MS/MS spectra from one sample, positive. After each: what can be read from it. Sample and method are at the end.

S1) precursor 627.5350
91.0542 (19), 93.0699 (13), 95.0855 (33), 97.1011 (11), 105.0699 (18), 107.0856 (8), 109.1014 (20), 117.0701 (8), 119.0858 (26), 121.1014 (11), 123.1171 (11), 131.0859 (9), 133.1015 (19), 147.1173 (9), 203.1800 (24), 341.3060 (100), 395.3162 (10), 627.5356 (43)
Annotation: Likely formula C41H72O5 ([M+H-H2O]+, ion C41H71O4+). Likely class: Glycerolipids. tR 21.0 min.
Assigned peaks: 91.0542 C7H7+; 93.0699 C7H9+; 95.0855 C7H11+; 97.1011 C7H13+; 105.0699 C8H9+; 107.0856 C8H11+; 109.1014 C8H13+; 117.0701 C9H9+; 119.0858 C9H11+; 121.1014 C9H13+; 123.1171 C9H15+; 131.0859 C10H11+; 133.1015 C10H13+; 147.1173 C11H15+; 203.1800 C15H23+; 341.3060 C21H41O3+; 395.3162 C24H43O4+; 627.5356 C41H71O4+ (precursor)

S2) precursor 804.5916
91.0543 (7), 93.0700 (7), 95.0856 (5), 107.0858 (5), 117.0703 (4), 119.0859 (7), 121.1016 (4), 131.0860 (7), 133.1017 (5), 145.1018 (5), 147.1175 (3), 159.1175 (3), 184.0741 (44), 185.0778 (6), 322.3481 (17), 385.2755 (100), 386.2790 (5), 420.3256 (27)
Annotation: Ion formula C47H83NO7P+; adduct and structure open. Likely class: Glycerophospholipids. tR 22.8 min.
Assigned peaks: 91.0543 C7H7+; 93.0700 C7H9+; 95.0856 C7H11+; 107.0858 C8H11+; 117.0703 C9H9+; 119.0859 C9H11+; 131.0860 C10H11+; 133.1017 C10H13+; 145.1018 C11H13+; 184.0741 C5H15NO4P+; 322.3481 C22H44N+; 385.2755 C25H37O3+

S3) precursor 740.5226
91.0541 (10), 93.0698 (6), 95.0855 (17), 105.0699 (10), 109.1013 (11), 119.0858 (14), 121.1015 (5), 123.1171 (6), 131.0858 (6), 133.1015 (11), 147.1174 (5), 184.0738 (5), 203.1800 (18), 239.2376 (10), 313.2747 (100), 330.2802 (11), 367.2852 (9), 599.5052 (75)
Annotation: Ion formula C41H75NO8P+; adduct and structure open. Likely class: Glycerophospholipids. tR 19.1 min.
Assigned peaks: 91.0541 C7H7+; 93.0698 C7H9+; 95.0855 C7H11+; 105.0699 C8H9+; 109.1013 C8H13+; 119.0858 C9H11+; 121.1015 C9H13+; 123.1171 C9H15+; 131.0858 C10H11+; 133.1015 C10H13+; 147.1174 C11H15+; 184.0738 C5H15NO4P+; 203.1800 C15H23+; 239.2376 C16H31O+; 313.2747 C19H37O3+; 330.2802 C22H36NO+; 367.2852 C22H39O4+; 599.5052 C39H67O4+

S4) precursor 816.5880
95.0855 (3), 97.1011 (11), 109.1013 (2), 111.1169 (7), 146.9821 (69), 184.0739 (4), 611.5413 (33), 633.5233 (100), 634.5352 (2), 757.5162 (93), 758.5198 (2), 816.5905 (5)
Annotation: Likely formula C46H84NO7P ([M+Na]+, ion C46H84NNaO7P+). Likely class: Glycerophospholipids. tR 20.0 min.
Assigned peaks: 97.1011 C7H13+; 111.1169 C8H15+; 146.9821 C2H5NaO4P+; 757.5162 C43H75NaO7P+ (C3H9N lost); 816.5905 C46H84NNaO7P+ (precursor)

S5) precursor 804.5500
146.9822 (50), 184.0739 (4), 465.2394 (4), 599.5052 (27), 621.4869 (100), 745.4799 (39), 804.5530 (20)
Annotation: Likely formula C44H80NO8P ([M+Na]+, ion C44H80NNaO8P+). Likely class: Glycerophospholipids. tR 17.7 min.
Assigned peaks: 146.9822 C2H5NaO4P+; 599.5052 C39H67O4+; 745.4799 C41H71NaO8P+ (C3H9N lost); 804.5530 C44H80NNaO8P+ (precursor)

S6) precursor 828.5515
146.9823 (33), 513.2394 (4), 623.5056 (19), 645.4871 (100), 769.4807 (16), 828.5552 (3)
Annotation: Likely formula C46H80NO8P ([M+Na]+, ion C46H80NNaO8P+). Likely class: Glycerophospholipids. tR 18.3 min.
Assigned peaks: 146.9823 C2H5NaO4P+; 513.2394 C27H39NaO6P+; 623.5056 C41H67O4+; 769.4807 C43H71NaO8P+ (C3H9N lost); 828.5552 C46H80NNaO8P+ (precursor)

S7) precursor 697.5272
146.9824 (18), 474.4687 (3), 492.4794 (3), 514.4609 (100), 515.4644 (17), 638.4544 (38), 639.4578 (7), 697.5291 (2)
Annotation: Lipid SM 32:1;O2 (C37H75N2O6P, [M+Na]+); chains and positions are not fixed. tR 15.9 min.
Assigned peaks: 146.9824 C2H5NaO4P+; 638.4544 C34H66NNaO6P+ (C3H9N lost); 697.5291 C37H75N2NaO6P+ (precursor)

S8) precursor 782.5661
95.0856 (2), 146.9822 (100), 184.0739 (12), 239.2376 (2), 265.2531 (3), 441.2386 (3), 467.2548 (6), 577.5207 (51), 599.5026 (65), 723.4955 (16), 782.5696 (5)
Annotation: Lipid PC 34:1 (C42H82NO8P, [M+Na]+); chains and positions are not fixed. tR 20.3 min.
Assigned peaks: 146.9822 C2H5NaO4P+; 467.2548 C23H41NaO6P+; 577.5207 C37H69O4+; 723.4955 C39H73NaO8P+ (C3H9N lost); 782.5696 C42H82NNaO8P+ (precursor)

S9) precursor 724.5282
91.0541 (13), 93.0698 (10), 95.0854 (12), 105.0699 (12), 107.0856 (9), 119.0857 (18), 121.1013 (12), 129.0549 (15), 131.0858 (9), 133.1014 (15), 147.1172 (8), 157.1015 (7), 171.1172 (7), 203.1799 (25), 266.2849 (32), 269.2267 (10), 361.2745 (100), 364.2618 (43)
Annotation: Ion formula C41H75NO7P+; adduct and structure open. Likely class: Glycerophospholipids. tR 20.1 min.
Assigned peaks: 91.0541 C7H7+; 93.0698 C7H9+; 95.0854 C7H11+; 105.0699 C8H9+; 107.0856 C8H11+; 119.0857 C9H11+; 121.1013 C9H13+; 129.0549 C6H9O3+; 131.0858 C10H11+; 133.1014 C10H13+; 147.1172 C11H15+; 157.1015 C12H13+; 171.1172 C13H15+; 203.1799 C15H23+; 266.2849 C18H36N+; 269.2267 C20H29+; 361.2745 C23H37O3+; 364.2618 C18H39NO4P+

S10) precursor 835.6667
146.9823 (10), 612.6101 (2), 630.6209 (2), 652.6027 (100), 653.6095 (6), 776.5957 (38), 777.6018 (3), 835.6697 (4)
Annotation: Lipid SM 42:2;O2 (C47H93N2O6P, [M+Na]+); chains and positions are not fixed. tR 23.4 min.
Assigned peaks: 146.9823 C2H5NaO4P+; 776.5957 C44H84NNaO6P+ (C3H9N lost); 835.6697 C47H93N2NaO6P+ (precursor)

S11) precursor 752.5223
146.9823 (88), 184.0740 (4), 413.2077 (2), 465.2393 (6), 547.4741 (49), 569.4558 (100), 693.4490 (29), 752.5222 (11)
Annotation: Likely formula C40H76NO8P ([M+Na]+, ion C40H76NNaO8P+). Likely class: Glycerophospholipids. tR 16.8 min.
Assigned peaks: 146.9823 C2H5NaO4P+; 465.2393 C23H39NaO6P+; 547.4741 C35H63O4+; 693.4490 C37H67NaO8P+ (C3H9N lost); 752.5222 C40H76NNaO8P+ (precursor)

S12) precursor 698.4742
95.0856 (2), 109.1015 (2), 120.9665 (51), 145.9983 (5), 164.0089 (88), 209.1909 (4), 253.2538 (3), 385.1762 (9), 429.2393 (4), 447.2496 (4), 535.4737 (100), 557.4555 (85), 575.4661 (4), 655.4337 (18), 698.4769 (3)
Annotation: Likely formula C36H70NO8P ([M+Na]+, ion C36H70NNaO8P+). Likely class: Glycerophospholipids. tR 18.1 min.
Assigned peaks: 145.9983 C2H6NNaO3P+; 164.0089 C2H8NNaO4P+; 385.1762 C17H31NaO6P+; 535.4737 C34H63O4+; 557.4555 C34H62NaO4+; 655.4337 C34H65NaO8P+ (C2H5N lost); 698.4769 C36H70NNaO8P+ (precursor)

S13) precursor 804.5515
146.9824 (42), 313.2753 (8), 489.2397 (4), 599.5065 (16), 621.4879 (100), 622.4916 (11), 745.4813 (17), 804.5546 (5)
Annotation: Likely formula C44H80NO8P ([M+Na]+, ion C44H80NNaO8P+). Likely class: Glycerophospholipids. tR 18.6 min.
Assigned peaks: 146.9824 C2H5NaO4P+; 313.2753 C19H37O3+; 489.2397 C25H39NaO6P+; 599.5065 C39H67O4+; 745.4813 C41H71NaO8P+ (C3H9N lost); 804.5546 C44H80NNaO8P+ (precursor)

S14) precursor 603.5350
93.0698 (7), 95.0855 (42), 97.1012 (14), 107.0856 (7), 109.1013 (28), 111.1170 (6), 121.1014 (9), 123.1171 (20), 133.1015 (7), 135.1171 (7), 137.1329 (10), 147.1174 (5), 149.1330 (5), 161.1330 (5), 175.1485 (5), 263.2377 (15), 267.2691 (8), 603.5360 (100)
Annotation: Likely formula C39H72O5 ([M+H-H2O]+, ion C39H71O4+). Likely class: Glycerolipids. tR 21.3 min.
Assigned peaks: 93.0698 C7H9+; 95.0855 C7H11+; 97.1012 C7H13+; 107.0856 C8H11+; 109.1013 C8H13+; 111.1170 C8H15+; 121.1014 C9H13+; 123.1171 C9H15+; 133.1015 C10H13+; 135.1171 C10H15+; 137.1329 C10H17+; 147.1174 C11H15+; 149.1330 C11H17+; 161.1330 C12H17+; 175.1485 C13H19+; 263.2377 C18H31O+; 267.2691 C18H35O+; 603.5360 C39H71O4+ (precursor)

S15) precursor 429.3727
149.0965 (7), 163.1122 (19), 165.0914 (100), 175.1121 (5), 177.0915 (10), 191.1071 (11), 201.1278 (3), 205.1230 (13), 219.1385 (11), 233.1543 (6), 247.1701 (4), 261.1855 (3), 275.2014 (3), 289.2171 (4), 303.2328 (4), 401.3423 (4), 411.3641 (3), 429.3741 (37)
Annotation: Ion formula C29H49O2+; adduct and structure open. Likely class: Prenol lipids. tR 19.1 min.
Assigned peaks: 149.0965 C10H13O+; 163.1122 C11H15O+; 165.0914 C10H13O2+; 175.1121 C12H15O+; 177.0915 C11H13O2+; 191.1071 C12H15O2+; 205.1230 C13H17O2+; 219.1385 C14H19O2+; 233.1543 C15H21O2+; 289.2171 C19H29O2+; 401.3423 C27H45O2+ (C2H4 lost); 429.3741 C29H49O2+ (precursor)

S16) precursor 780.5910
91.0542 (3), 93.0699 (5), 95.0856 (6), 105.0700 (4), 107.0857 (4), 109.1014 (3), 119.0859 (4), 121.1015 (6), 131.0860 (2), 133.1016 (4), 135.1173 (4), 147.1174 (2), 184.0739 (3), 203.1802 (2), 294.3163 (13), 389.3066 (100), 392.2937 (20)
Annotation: Ion formula C45H83NO7P+; adduct and structure open. Likely class: Glycerophospholipids. tR 22.8 min.
Assigned peaks: 93.0699 C7H9+; 95.0856 C7H11+; 107.0857 C8H11+; 121.1015 C9H13+; 294.3163 C20H40N+; 389.3066 C25H41O3+; 392.2937 C20H43NO4P+

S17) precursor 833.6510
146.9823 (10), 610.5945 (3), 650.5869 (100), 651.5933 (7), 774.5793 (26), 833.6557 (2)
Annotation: Likely formula C47H91N2O6P ([M+Na]+, ion C47H91N2NaO6P+). Likely class: Sphingolipids. tR 22.3 min.
Assigned peaks: 146.9823 C2H5NaO4P+; 774.5793 C44H82NNaO6P+ (C3H9N lost); 833.6557 C47H91N2NaO6P+ (precursor)

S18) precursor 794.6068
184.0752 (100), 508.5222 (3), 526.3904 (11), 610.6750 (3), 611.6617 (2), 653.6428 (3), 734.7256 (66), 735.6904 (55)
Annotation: [M+H]+ of PC O-38:5, C46H84NO7P (rule-based lipid annotation). Only the total of carbons and double bonds is known. tR 21.6 min.
Assigned peaks: 184.0752 C12H10NO+

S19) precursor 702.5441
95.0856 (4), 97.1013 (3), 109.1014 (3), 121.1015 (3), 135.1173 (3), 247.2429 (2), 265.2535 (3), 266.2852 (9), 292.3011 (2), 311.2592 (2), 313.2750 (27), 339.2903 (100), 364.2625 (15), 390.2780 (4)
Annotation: Likely formula C39H76NO7P ([M+H]+, ion C39H77NO7P+). Likely class: Glycerophospholipids. tR 21.7 min.
Assigned peaks: 266.2852 C18H36N+; 313.2750 C19H37O3+; 339.2903 C21H39O3+; 364.2625 C18H39NO4P+; 390.2780 C20H41NO4P+

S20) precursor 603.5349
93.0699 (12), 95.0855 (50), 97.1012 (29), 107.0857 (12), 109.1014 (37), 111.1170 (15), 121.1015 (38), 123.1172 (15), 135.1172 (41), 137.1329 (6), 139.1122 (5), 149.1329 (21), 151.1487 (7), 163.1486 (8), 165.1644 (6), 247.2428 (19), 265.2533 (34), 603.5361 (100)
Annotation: Likely formula C39H72O5 ([M+H-H2O]+, ion C39H71O4+). Likely class: Glycerolipids. tR 23.4 min.
Assigned peaks: 93.0699 C7H9+; 95.0855 C7H11+; 97.1012 C7H13+; 107.0857 C8H11+; 109.1014 C8H13+; 111.1170 C8H15+; 121.1015 C9H13+; 123.1172 C9H15+; 135.1172 C10H15+; 137.1329 C10H17+; 139.1122 C9H15O+; 149.1329 C11H17+; 151.1487 C11H19+; 163.1486 C12H19+; 165.1644 C12H21+; 247.2428 C18H31+; 265.2533 C18H33O+; 603.5361 C39H71O4+ (precursor)

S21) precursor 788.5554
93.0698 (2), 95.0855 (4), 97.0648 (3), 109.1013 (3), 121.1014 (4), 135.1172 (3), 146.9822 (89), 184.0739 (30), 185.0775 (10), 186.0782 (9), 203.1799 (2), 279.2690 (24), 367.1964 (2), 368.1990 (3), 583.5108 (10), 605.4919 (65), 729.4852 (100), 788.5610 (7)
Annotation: Lipid PC O-36:5 (C44H80NO7P, [M+Na]+); chains and positions are not fixed. tR 19.7 min.
Assigned peaks: 146.9822 C2H5NaO4P+; 279.2690 C19H35O+; 583.5108 C39H67O3+; 729.4852 C41H71NaO7P+ (C3H9N lost); 788.5610 C44H80NNaO7P+ (precursor)

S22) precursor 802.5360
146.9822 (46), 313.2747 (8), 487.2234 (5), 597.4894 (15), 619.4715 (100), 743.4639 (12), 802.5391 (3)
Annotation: Likely formula C44H78NO8P ([M+Na]+, ion C44H78NNaO8P+). Likely class: Glycerophospholipids. tR 17.4 min.
Assigned peaks: 146.9822 C2H5NaO4P+; 313.2747 C19H37O3+; 487.2234 C25H37NaO6P+; 597.4894 C39H65O4+; 743.4639 C41H69NaO8P+ (C3H9N lost); 802.5391 C44H78NNaO8P+ (precursor)

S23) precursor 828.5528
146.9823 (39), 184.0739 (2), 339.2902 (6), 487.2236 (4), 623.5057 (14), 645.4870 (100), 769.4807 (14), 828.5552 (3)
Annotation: Likely formula C46H80NO8P ([M+Na]+, ion C46H80NNaO8P+). Likely class: Glycerophospholipids. tR 17.6 min.
Assigned peaks: 146.9823 C2H5NaO4P+; 339.2902 C21H39O3+; 487.2236 C25H37NaO6P+; 623.5057 C41H67O4+; 769.4807 C43H71NaO8P+ (C3H9N lost); 828.5552 C46H80NNaO8P+ (precursor)

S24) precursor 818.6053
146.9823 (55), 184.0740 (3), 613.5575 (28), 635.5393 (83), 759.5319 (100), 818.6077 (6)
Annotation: Likely formula C46H86NO7P ([M+Na]+, ion C46H86NNaO7P+). Likely class: Glycerophospholipids. tR 21.7 min.
Assigned peaks: 146.9823 C2H5NaO4P+; 613.5575 C41H73O3+; 759.5319 C43H77NaO7P+ (C3H9N lost); 818.6077 C46H86NNaO7P+ (precursor)

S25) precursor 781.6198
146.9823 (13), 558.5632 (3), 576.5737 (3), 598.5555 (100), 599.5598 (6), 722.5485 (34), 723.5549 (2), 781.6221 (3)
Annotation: Likely formula C43H87N2O6P ([M+Na]+, ion C43H87N2NaO6P+). Likely class: Sphingolipids. tR 22.1 min.
Assigned peaks: 146.9823 C2H5NaO4P+; 722.5485 C40H78NNaO6P+ (C3H9N lost); 781.6221 C43H87N2NaO6P+ (precursor)

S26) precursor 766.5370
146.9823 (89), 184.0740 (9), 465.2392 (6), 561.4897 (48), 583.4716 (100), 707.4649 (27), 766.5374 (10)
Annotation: Likely formula C41H78NO8P ([M+Na]+, ion C41H78NNaO8P+). Likely class: Glycerophospholipids. tR 17.9 min.
Assigned peaks: 146.9823 C2H5NaO4P+; 465.2392 C23H39NaO6P+; 561.4897 C36H65O4+; 707.4649 C38H69NaO8P+ (C3H9N lost); 766.5374 C41H78NNaO8P+ (precursor)

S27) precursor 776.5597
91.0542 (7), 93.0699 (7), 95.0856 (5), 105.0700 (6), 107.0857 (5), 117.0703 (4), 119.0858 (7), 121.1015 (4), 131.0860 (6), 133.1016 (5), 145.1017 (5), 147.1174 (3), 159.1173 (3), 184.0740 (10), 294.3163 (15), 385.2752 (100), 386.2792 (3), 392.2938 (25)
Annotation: Ion formula C45H79NO7P+; adduct and structure open. Likely class: Glycerophospholipids. tR 21.4 min.
Assigned peaks: 91.0542 C7H7+; 93.0699 C7H9+; 95.0856 C7H11+; 105.0700 C8H9+; 107.0857 C8H11+; 117.0703 C9H9+; 119.0858 C9H11+; 121.1015 C9H13+; 131.0860 C10H11+; 133.1016 C10H13+; 145.1017 C11H13+; 184.0740 C5H15NO4P+; 294.3163 C20H40N+; 385.2752 C25H37O3+; 392.2938 C20H43NO4P+

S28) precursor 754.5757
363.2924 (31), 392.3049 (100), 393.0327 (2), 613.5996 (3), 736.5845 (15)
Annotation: Ion formula C43H81NO7P+; adduct and structure open. Likely class: Glycerophospholipids. tR 22.4 min.
Assigned peaks: 363.2924 C26H37N+•

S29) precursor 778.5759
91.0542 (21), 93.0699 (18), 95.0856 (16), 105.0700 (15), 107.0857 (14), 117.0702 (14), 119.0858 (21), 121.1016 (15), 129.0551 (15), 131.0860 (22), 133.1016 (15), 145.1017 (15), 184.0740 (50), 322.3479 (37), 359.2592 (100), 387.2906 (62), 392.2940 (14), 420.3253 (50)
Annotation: Ion formula C45H81NO7P+; adduct and structure open. Likely class: Glycerophospholipids. tR 22.3 min.
Assigned peaks: 91.0542 C7H7+; 93.0699 C7H9+; 95.0856 C7H11+; 105.0700 C8H9+; 107.0857 C8H11+; 117.0702 C9H9+; 119.0858 C9H11+; 121.1016 C9H13+; 129.0551 C6H9O3+; 131.0860 C10H11+; 133.1016 C10H13+; 145.1017 C11H13+; 184.0740 C5H15NO4P+; 322.3479 C22H44N+; 359.2592 C23H35O3+; 387.2906 C25H39O3+

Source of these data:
Species: Homo sapiens
MS platform: LTQ Velos ETD
This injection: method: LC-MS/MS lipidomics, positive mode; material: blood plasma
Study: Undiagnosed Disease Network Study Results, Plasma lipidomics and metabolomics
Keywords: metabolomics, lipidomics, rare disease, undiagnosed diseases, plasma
